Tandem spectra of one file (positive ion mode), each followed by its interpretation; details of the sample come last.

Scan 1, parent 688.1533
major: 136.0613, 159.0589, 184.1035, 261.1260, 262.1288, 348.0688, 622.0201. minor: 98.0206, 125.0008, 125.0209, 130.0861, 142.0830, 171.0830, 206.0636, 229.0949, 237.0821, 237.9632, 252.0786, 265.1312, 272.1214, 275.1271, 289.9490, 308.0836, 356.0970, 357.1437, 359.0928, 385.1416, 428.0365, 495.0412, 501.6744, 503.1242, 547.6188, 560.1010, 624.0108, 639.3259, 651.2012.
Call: 3'-Dephosphocoenzyme A, CC(C)(COP(=O)(O)OP(=O)(O)OCC1OC(n2cnc3c(N)ncnc32)C(O)C1O)C(O)C(=O)NCCC(=O)NCCS; C21H35N7O13P2S, [M+H]+. No standard was run. Likely class: Purine nucleotides. Elutes at 0.6 min.
Candidates for C21H35N7O13P2S [M+H]+, with the chance of each: 1.00 3'-Dephosphocoenzyme A, CC(C)(COP(=O)(O)OP(=O)(O)OCC1OC(n2cnc3c(N)ncnc32)C(O)C1O)C(O)C(=O)NCCC(=O)NCCS | 0.00 none of these
Peak formulas, by exact mass: m/z 159.0589 C6H11N2OS+ | m/z 136.0613 C5H6N5+ protonated adenine | m/z 130.0861 C6H12NO2+

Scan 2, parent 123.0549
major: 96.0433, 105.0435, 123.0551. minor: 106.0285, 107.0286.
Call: Ion C6H7N2O+, likely [M+H]+ of C6H6N2O; structure open. Likely class: Pyridines and derivatives. Elutes at 0.3 min.
Candidates for C6H6N2O [M+H]+, with the chance of each: 0.26 Nicotinamide, NC(=O)c1cccnc1 | 0.09 Picolinamide, NC(=O)c1ccccn1 | 0.05 6-methanimidoyl-1H-pyridin-2-one, N=Cc1cccc(=O)[nH]1 | 0.05 5-methanimidoyl-1H-pyridin-2-one, N=Cc1ccc(=O)[nH]c1 | 0.55 none of these
Peak formulas, by exact mass: m/z 123.0551 C6H7N2O+ precursor | m/z 106.0285 C6H4NO+ loss of NH3 | m/z 105.0435 C6H5N2+ loss of H2O | m/z 96.0433 C5H6NO+ loss of HCN

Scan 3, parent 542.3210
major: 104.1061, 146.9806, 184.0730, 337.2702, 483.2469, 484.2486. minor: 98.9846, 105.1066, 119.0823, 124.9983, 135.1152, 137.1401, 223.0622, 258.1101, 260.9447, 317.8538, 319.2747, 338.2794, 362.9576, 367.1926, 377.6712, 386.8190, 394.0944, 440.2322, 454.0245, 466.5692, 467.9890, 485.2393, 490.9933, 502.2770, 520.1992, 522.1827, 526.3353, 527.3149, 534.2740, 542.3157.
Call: The ion is C26H50NNaO7P+. Likely class: Glycerophospholipids. Elutes at 8.5 min.
Peak formulas, by exact mass: m/z 542.3157 C26H50NNaO7P+ precursor | m/z 483.2469 C23H41NaO7P+ loss of C3H9N | m/z 146.9806 C2H5NaO4P+ | m/z 104.1061 C5H14NO+

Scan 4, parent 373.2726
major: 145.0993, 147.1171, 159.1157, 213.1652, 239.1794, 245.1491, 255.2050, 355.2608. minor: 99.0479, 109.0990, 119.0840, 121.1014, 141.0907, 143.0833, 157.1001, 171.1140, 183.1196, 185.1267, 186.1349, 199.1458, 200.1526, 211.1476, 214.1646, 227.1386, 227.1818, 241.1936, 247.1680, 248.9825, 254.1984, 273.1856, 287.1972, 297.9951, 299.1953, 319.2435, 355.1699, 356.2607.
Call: The ion is C24H37O3+. Likely class: Steroids and steroid derivatives. Elutes at 6.8 min.
Peak formulas, by exact mass: m/z 355.2608 C24H35O2+ loss of H2O | m/z 319.2435 C24H31+ loss of 3 H2O | m/z 273.1856 C18H25O2+ | m/z 247.1680 C16H23O2+ | m/z 241.1936 C18H25+ | m/z 239.1794 C18H23+ | m/z 211.1476 C16H19+ | m/z 159.1157 C12H15+ | m/z 157.1001 C12H13+ | m/z 147.1171 C11H15+ | m/z 141.0907 C8H13O2+ | m/z 121.1014 C9H13+ | m/z 119.0840 C9H11+

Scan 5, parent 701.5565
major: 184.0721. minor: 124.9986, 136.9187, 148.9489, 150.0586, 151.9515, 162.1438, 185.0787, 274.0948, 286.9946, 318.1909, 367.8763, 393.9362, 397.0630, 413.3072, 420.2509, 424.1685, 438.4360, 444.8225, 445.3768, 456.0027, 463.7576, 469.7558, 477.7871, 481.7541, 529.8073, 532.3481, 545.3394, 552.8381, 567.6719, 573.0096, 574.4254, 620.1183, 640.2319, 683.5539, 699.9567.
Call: Level 3: SM 34:2;O2 | C39H77N2O6P | [M+H]+. Elutes at 12.1 min.
Peak formulas, by exact mass: m/z 574.4254 C31H61NO6P+ | m/z 445.3768 C26H54O3P+ | m/z 420.2509 C20H39NO6P+ | m/z 184.0721 C5H15NO4P+

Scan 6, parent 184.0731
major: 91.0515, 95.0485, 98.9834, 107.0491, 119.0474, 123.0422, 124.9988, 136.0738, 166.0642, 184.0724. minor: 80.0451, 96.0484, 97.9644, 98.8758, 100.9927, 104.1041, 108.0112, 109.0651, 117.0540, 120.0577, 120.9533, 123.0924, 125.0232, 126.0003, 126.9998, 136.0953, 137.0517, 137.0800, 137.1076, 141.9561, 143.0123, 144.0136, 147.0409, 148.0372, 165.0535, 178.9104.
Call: The ion is C5H15NO4P+. Elutes at 0.3 min.
Peak formulas, by exact mass: m/z 184.0724 C5H15NO4P+ precursor | m/z 124.9988 C2H6O4P+ loss of C3H9N | m/z 98.9834 H4O4P+ loss of C5H11N

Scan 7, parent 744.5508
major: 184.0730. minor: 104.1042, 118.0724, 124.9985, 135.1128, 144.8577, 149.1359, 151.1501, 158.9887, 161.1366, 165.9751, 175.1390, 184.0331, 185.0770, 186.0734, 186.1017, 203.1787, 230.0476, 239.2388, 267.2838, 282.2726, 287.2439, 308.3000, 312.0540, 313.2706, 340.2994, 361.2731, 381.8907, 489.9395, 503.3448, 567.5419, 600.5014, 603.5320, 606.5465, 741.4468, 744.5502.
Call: The ion is C41H79NO8P+. Likely class: Glycerophospholipids. Elutes at 13.1 min.
Peak formulas, by exact mass: m/z 744.5502 C41H79NO8P+ precursor | m/z 603.5320 C39H71O4+ | m/z 503.3448 C27H52O6P+ | m/z 203.1787 C15H23+ | m/z 184.0730 C5H15NO4P+

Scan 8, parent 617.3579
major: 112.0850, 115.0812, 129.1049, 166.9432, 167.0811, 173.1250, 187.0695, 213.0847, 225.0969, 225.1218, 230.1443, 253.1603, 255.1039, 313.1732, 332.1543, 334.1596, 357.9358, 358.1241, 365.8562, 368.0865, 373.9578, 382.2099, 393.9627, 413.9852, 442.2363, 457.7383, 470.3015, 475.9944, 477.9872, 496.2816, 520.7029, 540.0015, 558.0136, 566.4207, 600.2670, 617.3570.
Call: Unknown. Elutes at 3.2 min.

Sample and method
Species: Mus musculus
Mass spectrometer: maXis
Preparation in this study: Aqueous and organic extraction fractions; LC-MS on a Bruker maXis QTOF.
Study design: Control mouse dataset with aqueous (A) and organic (B) extraction fractions of numbered samples, plus chow, stool, control and QC samples. Runs are triplicate injections of each sample.
Extract: aqueous
Project: Mouse dataset
